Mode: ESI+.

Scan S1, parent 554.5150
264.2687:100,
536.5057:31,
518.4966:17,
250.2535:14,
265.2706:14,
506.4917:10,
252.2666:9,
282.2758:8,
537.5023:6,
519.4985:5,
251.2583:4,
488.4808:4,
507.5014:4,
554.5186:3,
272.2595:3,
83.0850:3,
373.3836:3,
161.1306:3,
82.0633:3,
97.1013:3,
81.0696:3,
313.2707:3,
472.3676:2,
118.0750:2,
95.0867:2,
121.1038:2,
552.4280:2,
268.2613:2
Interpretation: C34H68NO4+; most likely C34H67NO4 as [M+H]+. No structure assigned. (p = 0.95). Retention 7.9 min.
Peak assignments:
554.5186 C34H68NO4+ precursor
506.4917 C33H64NO2+ (CH4O2 lost)
264.2687 C18H34N+
250.2535 C17H32N+

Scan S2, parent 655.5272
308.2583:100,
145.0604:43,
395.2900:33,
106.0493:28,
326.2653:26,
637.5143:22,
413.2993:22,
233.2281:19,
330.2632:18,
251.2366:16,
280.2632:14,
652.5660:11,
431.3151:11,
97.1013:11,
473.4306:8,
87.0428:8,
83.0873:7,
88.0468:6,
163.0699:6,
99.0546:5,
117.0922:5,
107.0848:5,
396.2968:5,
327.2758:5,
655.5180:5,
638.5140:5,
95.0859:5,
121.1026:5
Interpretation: C37H71N2O7+; most likely C37H70N2O7 as [M+H]+. No structure assigned. (p = 0.96). Retention 7.9 min.
Peak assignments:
655.5180 C37H71N2O7+ precursor
637.5143 C37H69N2O6+ (H2O lost)
473.4306 C27H57N2O4+
413.2993 C22H41N2O5+
396.2968 C19H42NO7+
395.2900 C22H39N2O4+
330.2632 C18H36NO4+
308.2583 C19H34NO2+
280.2632 C18H34NO+
251.2366 C17H31O+
145.0604 C5H9N2O3+
107.0848 C8H11+
106.0493 C3H8NO3+
99.0546 C4H7N2O+
97.1013 C7H13+
95.0859 C7H11+
Chance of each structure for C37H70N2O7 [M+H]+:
CC(C)CCCCCCCCCCCC(=O)OC(CCCCCCCCCCCC(C)C)CC(=O)NCC(=O)NC(CO)C(=O)O 45%
NAGlySer 15:0/17:0, CCCCCCCCCCCCCCC(=O)OC(CCCCCCCC)CCCCCCCC(=O)NCC(=O)NC(CO)C(=O)O 7%
something else 48%

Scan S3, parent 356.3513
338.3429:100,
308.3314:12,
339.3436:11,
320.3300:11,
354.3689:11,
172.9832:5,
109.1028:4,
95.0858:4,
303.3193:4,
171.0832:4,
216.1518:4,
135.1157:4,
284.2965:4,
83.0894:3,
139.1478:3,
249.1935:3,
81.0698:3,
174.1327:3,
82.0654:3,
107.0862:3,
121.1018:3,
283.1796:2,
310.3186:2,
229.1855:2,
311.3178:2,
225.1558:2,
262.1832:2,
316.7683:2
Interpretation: Composition C22H46NO2+; not identified further. (p = 0.93). Retention 7.8 min.
Peak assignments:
338.3429 C22H44NO+ (H2O lost)
320.3300 C22H42N+ (2 H2O lost)
308.3314 C21H42N+ (CH4O2 lost)

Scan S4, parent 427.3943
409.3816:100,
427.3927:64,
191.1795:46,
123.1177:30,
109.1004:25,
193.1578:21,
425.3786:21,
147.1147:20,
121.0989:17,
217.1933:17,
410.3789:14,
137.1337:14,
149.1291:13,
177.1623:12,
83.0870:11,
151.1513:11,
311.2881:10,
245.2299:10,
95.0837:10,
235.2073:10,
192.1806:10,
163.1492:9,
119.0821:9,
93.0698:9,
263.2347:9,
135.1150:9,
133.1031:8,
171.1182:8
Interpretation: Composition C30H51O+; not identified further. (p = 0.99). Retention 7.6 min.
Peak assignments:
427.3927 C30H51O+ precursor
409.3816 C30H49+ (H2O lost)
193.1578 C13H21O+
191.1795 C14H23+
123.1177 C9H15+
109.1004 C8H13+
93.0698 C7H9+
Chance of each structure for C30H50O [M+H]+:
obtusifoliol, C=C(CCC(C)C1CCC2(C)C3=C(CCC12C)C1(C)CCC(O)C(C)C1CC3)C(C)C 10%
Butyrospermol, CC(C)=CCCC(C)C1CCC2(C)C3=CCC4C(C)(C)C(O)CCC4(C)C3CCC12C 4%
CC(=CCCC(C)C1CCC2(C)C3=C(CCC12C)C1(C)CCCC(C)(C)C1CC3)CO 3%
something else 83%

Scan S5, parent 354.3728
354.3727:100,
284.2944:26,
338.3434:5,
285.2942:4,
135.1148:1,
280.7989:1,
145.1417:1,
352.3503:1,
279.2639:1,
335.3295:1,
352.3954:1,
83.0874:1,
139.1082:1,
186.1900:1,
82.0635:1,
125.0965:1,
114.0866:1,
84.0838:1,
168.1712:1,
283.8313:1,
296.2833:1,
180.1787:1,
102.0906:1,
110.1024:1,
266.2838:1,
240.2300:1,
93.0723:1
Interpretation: C23H48NO+; most likely C23H47NO as [M+H]+. No structure assigned. (p = 0.94). Retention 7.8 min.
Peak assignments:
354.3727 C23H48NO+ precursor
284.2944 C18H38NO+ (C5H10 lost)

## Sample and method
Species: Homo sapiens
Mass spectrometer: maXis
This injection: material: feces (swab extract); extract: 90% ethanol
Title: AMG 500 09202016
Tags: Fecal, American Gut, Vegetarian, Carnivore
